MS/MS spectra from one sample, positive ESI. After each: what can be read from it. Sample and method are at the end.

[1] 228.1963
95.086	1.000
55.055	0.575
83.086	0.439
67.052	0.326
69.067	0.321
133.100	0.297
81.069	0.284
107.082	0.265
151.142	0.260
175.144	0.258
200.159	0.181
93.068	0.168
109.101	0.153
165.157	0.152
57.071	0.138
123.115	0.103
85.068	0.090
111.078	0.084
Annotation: The ion is C13H26NO2+. Estimated probability 0.98. Observed at 21.7 min.
Assigned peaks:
  m/z 55.055 C4H7+
  m/z 57.071 C4H9+
  m/z 67.052 C5H7+
  m/z 81.069 C6H9+
  m/z 83.086 C6H11+
  m/z 93.068 C7H9+
  m/z 95.086 C7H11+
  m/z 109.101 C8H13+
  m/z 123.115 C9H15+
  m/z 133.100 C10H13+ loss of C3H13NO2

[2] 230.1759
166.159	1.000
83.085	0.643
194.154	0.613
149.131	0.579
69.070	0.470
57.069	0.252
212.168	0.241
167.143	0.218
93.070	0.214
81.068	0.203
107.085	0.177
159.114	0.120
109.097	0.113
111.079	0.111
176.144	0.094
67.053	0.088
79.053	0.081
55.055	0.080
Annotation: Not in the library, but it fragments like Dodecanedioic acid (O=C(O)CCCCCCCCCCC(=O)O) offset by -0.9840 = +HN -O. 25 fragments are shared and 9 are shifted. So [M+H]+ of C12H23NO3. Probably O replaced by NH (such as acid to amide); the site is not known. The scaffold is a hypothesis. Observed at 17.9 min.
Assigned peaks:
  m/z 55.055 C4H7+
  m/z 57.069 C4H9+
  m/z 67.053 C5H7+
  m/z 69.070 C5H9+
  m/z 79.053 C6H7+
  m/z 81.068 C6H9+
  m/z 83.085 C6H11+
  m/z 93.070 C7H9+
  m/z 107.085 C8H11+
  m/z 111.079 C7H11O+
  m/z 149.131 C11H17+ loss of CH7NO3
  m/z 166.159 C11H20N+ loss of CH2O2 + H2O
  m/z 167.143 C11H19O+ loss of CH5NO2
  m/z 194.154 C12H20NO+ loss of 2 H2O

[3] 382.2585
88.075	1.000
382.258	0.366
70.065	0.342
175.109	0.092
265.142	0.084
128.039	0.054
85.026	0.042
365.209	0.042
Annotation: Ion C21H36NO5+, likely [M+H]+ of C21H35NO5; structure open. Estimated probability 0.91. Observed at 21.8 min.
Assigned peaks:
  m/z 70.065 C4H8N+
  m/z 88.075 C4H10NO+
  m/z 265.142 C15H21O4+
  m/z 382.258 C21H36NO5+ precursor

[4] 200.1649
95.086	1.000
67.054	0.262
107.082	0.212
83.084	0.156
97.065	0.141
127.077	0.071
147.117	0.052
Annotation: The ion is C11H22NO2+. Estimated probability 1.00. Observed at 16.5 min.
Assigned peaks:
  m/z 67.054 C5H7+
  m/z 83.084 C6H11+
  m/z 95.086 C7H11+
  m/z 97.065 C6H9O+
  m/z 147.117 C11H15+ loss of 2 H2O + NH3

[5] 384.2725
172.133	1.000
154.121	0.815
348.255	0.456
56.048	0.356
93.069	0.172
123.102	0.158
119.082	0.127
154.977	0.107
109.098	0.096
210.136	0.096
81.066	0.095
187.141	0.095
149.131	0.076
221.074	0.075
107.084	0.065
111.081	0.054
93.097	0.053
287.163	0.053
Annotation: Ion C21H38NO5+, likely [M+H]+ of C21H37NO5; structure open. Estimated probability 0.92. Observed at 22.1 min.
Assigned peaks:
  m/z 56.048 C3H6N+
  m/z 93.069 C7H9+
  m/z 107.084 C8H11+
  m/z 111.081 C7H11O+
  m/z 149.131 C11H17+
  m/z 154.121 C9H16NO+
  m/z 172.133 C9H18NO2+
  m/z 348.255 C21H34NO3+ loss of 2 H2O
Possible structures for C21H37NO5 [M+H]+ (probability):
  O=C(O)CCCCCCCCCCC(=O)NCC1(CC(=O)O)CCCCC1 (in silico), p=0.19
  not listed, p=0.81

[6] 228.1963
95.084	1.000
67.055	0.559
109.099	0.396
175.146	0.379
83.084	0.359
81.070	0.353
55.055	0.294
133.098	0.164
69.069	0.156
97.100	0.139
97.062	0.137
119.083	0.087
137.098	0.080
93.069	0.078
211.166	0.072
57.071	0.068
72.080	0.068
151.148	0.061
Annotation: The ion is C13H26NO2+. Estimated probability 1.00. Observed at 22.4 min.
Assigned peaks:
  m/z 55.055 C4H7+
  m/z 67.055 C5H7+
  m/z 69.069 C5H9+
  m/z 72.080 C4H10N+
  m/z 81.070 C6H9+
  m/z 83.084 C6H11+
  m/z 93.069 C7H9+
  m/z 95.084 C7H11+
  m/z 97.100 C7H13+
  m/z 109.099 C8H13+
  m/z 151.148 C11H19+ loss of C2H7NO2
  m/z 175.146 C13H19+ loss of 2 H2O + NH3

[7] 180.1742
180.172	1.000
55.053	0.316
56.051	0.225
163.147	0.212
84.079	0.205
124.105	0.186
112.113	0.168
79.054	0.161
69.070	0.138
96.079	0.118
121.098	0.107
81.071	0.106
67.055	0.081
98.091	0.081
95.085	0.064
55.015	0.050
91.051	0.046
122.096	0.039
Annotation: Ion C12H22N+, likely [M+H]+ of C12H21N; structure open. Estimated probability 0.93. Observed at 20.1 min.
Assigned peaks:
  m/z 55.053 C4H7+
  m/z 56.051 C3H6N+
  m/z 67.055 C5H7+
  m/z 69.070 C5H9+
  m/z 79.054 C6H7+
  m/z 81.071 C6H9+ loss of C6H13N
  m/z 84.079 C5H10N+ loss of C7H12
  m/z 95.085 C7H11+ loss of C5H11N
  m/z 96.079 C6H10N+ loss of C6H12
  m/z 112.113 C7H14N+ loss of C5H8
  m/z 122.096 C8H12N+ loss of C4H10
  m/z 163.147 C12H19+ loss of NH3
  m/z 180.172 C12H22N+ precursor

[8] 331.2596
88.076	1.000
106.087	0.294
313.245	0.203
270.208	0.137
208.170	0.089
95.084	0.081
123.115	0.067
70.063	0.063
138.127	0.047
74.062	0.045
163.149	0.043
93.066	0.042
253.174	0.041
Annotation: Ion C17H35N2O4+, likely [M+H]+ of C17H34N2O4; structure open. Estimated probability 0.83. Observed at 16.6 min.
Assigned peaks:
  m/z 88.076 C4H10NO+
  m/z 93.066 C2H9N2O2+
  m/z 95.084 C7H11+
  m/z 106.087 C4H12NO2+
  m/z 123.115 C9H15+
  m/z 138.127 C9H16N+
  m/z 163.149 C12H19+
  m/z 313.245 C17H33N2O3+ loss of H2O

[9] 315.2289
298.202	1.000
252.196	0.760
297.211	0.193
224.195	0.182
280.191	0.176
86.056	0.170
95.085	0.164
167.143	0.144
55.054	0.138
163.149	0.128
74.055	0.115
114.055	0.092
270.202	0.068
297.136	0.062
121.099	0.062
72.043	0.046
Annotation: Ion C16H31N2O4+, likely [M+H]+ of C16H30N2O4; structure open. Estimated probability 0.86. Observed at 16.4 min.
Assigned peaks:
  m/z 55.054 C4H7+
  m/z 72.043 C3H6NO+
  m/z 95.085 C7H11+
  m/z 114.055 C5H8NO2+
  m/z 163.149 C12H19+
  m/z 167.143 C11H19O+
  m/z 252.196 C15H26NO2+ loss of CH5NO2
  m/z 280.191 C16H26NO3+ loss of H2O + NH3
  m/z 298.202 C16H28NO4+ loss of NH3

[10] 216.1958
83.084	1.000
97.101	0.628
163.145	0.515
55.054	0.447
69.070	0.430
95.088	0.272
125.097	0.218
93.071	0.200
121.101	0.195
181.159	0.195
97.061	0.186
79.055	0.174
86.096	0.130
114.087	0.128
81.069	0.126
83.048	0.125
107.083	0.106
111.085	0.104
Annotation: The ion is C12H26NO2+. Estimated probability 0.99. Observed at 18.2 min.
Assigned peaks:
  m/z 55.054 C4H7+
  m/z 69.070 C5H9+
  m/z 79.055 C6H7+
  m/z 81.069 C6H9+
  m/z 83.048 C5H7O+
  m/z 83.084 C6H11+
  m/z 86.096 C5H12N+
  m/z 97.101 C7H13+
  m/z 121.101 C9H13+ loss of C3H13NO2
  m/z 181.159 C12H21O+ loss of H2O + NH3

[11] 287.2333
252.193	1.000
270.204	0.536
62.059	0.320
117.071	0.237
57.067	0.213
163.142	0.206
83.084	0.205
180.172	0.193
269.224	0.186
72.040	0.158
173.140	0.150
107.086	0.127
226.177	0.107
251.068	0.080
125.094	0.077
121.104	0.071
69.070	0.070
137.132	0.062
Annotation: Ion C15H31N2O3+, likely [M+H]+ of C15H30N2O3; structure open. Estimated probability 0.93. Observed at 16.5 min.
Assigned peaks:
  m/z 62.059 C2H8NO+
  m/z 69.070 C5H9+
  m/z 83.084 C6H11+
  m/z 107.086 C8H11+
  m/z 117.071 C9H9+
  m/z 125.094 C8H13O+
  m/z 137.132 C10H17+
  m/z 163.142 C7H19N2O2+
  m/z 226.177 C13H24NO2+ loss of C2H7NO
  m/z 252.193 C15H26NO2+ loss of H2O + NH3
  m/z 269.224 C15H29N2O2+ loss of H2O
  m/z 270.204 C15H28NO3+ loss of NH3
Possible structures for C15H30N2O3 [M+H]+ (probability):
  NC(=O)CCCCCCCCCCCC(=O)NCCO (in silico), p=0.13
  not listed, p=0.87

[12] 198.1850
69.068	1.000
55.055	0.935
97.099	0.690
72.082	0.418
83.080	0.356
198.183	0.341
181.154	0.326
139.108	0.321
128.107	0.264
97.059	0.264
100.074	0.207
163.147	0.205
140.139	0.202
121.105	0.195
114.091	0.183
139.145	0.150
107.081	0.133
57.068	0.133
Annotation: Ion C12H24NO+, likely [M+H]+ of C12H23NO; structure open. Estimated probability 0.93. Observed at 20.4 min.
Assigned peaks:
  m/z 55.055 C4H7+
  m/z 69.068 C5H9+
  m/z 72.082 C4H10N+
  m/z 97.099 C7H13+
  m/z 100.074 C5H10NO+ loss of C7H14
  m/z 114.091 C6H12NO+ loss of C6H12
  m/z 128.107 C7H14NO+ loss of C5H10
  m/z 163.147 C12H19+ loss of H2O + NH3
  m/z 198.183 C12H24NO+ precursor
Possible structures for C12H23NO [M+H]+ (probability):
  Azacyclotridecan-2-one, O=C1CCCCCCCCCCCN1, p=0.11
  N-Octyl-2-pyrrolidone, CCCCCCCCN1CCCC1=O, p=0.05
  not listed, p=0.84

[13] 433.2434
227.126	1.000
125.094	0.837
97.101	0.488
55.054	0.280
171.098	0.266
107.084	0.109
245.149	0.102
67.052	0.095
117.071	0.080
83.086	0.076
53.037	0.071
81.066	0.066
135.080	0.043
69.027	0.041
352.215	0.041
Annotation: Best ion formula, uncertain: C21H37O9+. Observed at 22.0 min.
Assigned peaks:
  m/z 53.037 C4H5+
  m/z 55.054 C4H7+
  m/z 67.052 C5H7+
  m/z 83.086 C6H11+
  m/z 97.101 C7H13+
  m/z 107.084 C8H11+
  m/z 125.094 C8H13O+
  m/z 135.080 C9H11O+
  m/z 227.126 C12H19O4+

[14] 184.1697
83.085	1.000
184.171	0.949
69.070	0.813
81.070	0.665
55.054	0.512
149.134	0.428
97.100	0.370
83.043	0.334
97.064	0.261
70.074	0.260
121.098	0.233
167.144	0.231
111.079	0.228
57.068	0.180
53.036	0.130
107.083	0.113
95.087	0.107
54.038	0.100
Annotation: The ion is C11H22NO+. Estimated probability 0.99. Observed at 17.8 min.
Assigned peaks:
  m/z 55.054 C4H7+
  m/z 57.068 C4H9+
  m/z 69.070 C5H9+
  m/z 81.070 C6H9+
  m/z 83.085 C6H11+
  m/z 97.064 C6H9O+ loss of C5H13N
  m/z 97.100 C7H13+ loss of C4H9NO
  m/z 111.079 C7H11O+ loss of C4H11N
  m/z 167.144 C11H19O+ loss of NH3
  m/z 184.171 C11H22NO+ precursor

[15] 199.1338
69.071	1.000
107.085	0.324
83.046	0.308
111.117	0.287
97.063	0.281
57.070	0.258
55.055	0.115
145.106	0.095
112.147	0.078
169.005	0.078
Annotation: The ion is C11H19O3+. Estimated probability 0.95. Observed at 19.0 min.
Assigned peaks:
  m/z 55.055 C4H7+
  m/z 57.070 C4H9+
  m/z 69.071 C5H9+
  m/z 97.063 C6H9O+
  m/z 107.085 C8H11+ loss of C3H8O3
  m/z 111.117 C8H15+ loss of C3H4O3

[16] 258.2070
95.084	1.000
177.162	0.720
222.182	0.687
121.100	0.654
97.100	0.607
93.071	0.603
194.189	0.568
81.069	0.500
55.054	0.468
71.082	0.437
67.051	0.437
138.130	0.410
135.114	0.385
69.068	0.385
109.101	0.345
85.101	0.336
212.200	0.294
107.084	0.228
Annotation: Ion C14H28NO3+, likely [M+H]+ of C14H27NO3; structure open. Estimated probability 0.99. Observed at 22.4 min.
Assigned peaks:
  m/z 55.054 C4H7+
  m/z 81.069 C6H9+
  m/z 85.101 C6H13+
  m/z 93.071 C7H9+
  m/z 95.084 C7H11+
  m/z 97.100 C7H13+
  m/z 107.084 C8H11+
  m/z 109.101 C8H13+
  m/z 121.100 C9H13+
  m/z 177.162 C13H21+ loss of CH7NO3
  m/z 194.189 C13H24N+ loss of CH2O2 + H2O
  m/z 212.200 C13H26NO+ loss of CH2O2
  m/z 222.182 C14H24NO+ loss of 2 H2O
Possible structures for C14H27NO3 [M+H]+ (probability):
  14-amino-14-oxotetradecanoic acid, NC(=O)CCCCCCCCCCCCC(=O)O (in silico), p=0.19
  not listed, p=0.81

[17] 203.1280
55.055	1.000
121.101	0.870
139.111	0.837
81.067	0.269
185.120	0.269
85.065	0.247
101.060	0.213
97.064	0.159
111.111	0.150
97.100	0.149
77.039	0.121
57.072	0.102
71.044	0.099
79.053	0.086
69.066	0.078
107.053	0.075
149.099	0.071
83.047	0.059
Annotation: Ion C10H19O4+, likely [M+H]+ of C10H18O4; structure open. Class: Fatty Acyls. Estimated probability 0.95. Observed at 16.2 min.
Assigned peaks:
  m/z 55.055 C4H7+
  m/z 77.039 C6H5+
  m/z 79.053 C6H7+
  m/z 85.065 C5H9O+
  m/z 97.064 C6H9O+
  m/z 97.100 C7H13+
  m/z 101.060 C5H9O2+
  m/z 121.101 C9H13+ loss of CH6O4
  m/z 139.111 C9H15O+ loss of CH2O2 + H2O

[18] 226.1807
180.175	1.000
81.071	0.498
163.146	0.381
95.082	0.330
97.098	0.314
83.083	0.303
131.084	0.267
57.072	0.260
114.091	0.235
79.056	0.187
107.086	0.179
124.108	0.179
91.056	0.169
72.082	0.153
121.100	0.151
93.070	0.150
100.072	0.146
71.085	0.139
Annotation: The ion is C13H24NO2+. Estimated probability 1.00. Observed at 20.7 min.
Assigned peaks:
  m/z 71.085 C5H11+
  m/z 72.082 C4H10N+
  m/z 81.071 C6H9+
  m/z 93.070 C7H9+
  m/z 107.086 C8H11+
  m/z 114.091 C6H12NO+
  m/z 121.100 C9H13+
  m/z 131.084 C10H11+ loss of C3H13NO2
  m/z 163.146 C12H19+ loss of CH5NO2
  m/z 180.175 C12H22N+ loss of CH2O2

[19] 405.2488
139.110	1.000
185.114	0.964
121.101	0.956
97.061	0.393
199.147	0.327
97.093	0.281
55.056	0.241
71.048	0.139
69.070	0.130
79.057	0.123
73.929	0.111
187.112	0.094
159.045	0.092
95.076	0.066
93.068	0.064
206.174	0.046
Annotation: The ion is C20H37O8+. Another ion of the same compound would help confirm this. Estimated probability 0.96. Observed at 16.2 min.
Assigned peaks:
  m/z 69.070 C5H9+
  m/z 71.048 C4H7O+
  m/z 93.068 C7H9+
  m/z 121.101 C9H13+
  m/z 139.110 C9H15O+
  m/z 187.112 C13H15O+
  m/z 199.147 C15H19+

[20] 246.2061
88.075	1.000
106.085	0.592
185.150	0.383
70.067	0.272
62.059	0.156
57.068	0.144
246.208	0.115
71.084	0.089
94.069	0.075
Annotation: Ion C13H28NO3+, likely [M+H]+ of C13H27NO3; structure open. Class: Fatty Acyls. Estimated probability 0.98. Observed at 19.9 min.
Assigned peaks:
  m/z 62.059 C2H8NO+
  m/z 71.084 C5H11+
  m/z 88.075 C4H10NO+
  m/z 106.085 C4H12NO2+
Possible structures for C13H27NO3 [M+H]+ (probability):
  N,N-bis(2-hydroxyethyl)nonanamide, CCCCCCCCC(=O)N(CCO)CCO, p=0.28
  2-(2-hydroxyethylamino)ethyl nonanoate, CCCCCCCCC(=O)OCCNCCO, p=0.07
  not listed, p=0.65

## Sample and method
Sample origin: Vibrio cholerae
Mass spectrometer: 6530A Q-TOF LC/MS
Sample metadata: strain: O1 El Tor A1552 smooth variant; medium: Lysogeny Broth
Title: Vibrio cholerae in planktonic and biofilm growth modes exposed to Ag nanoparticles
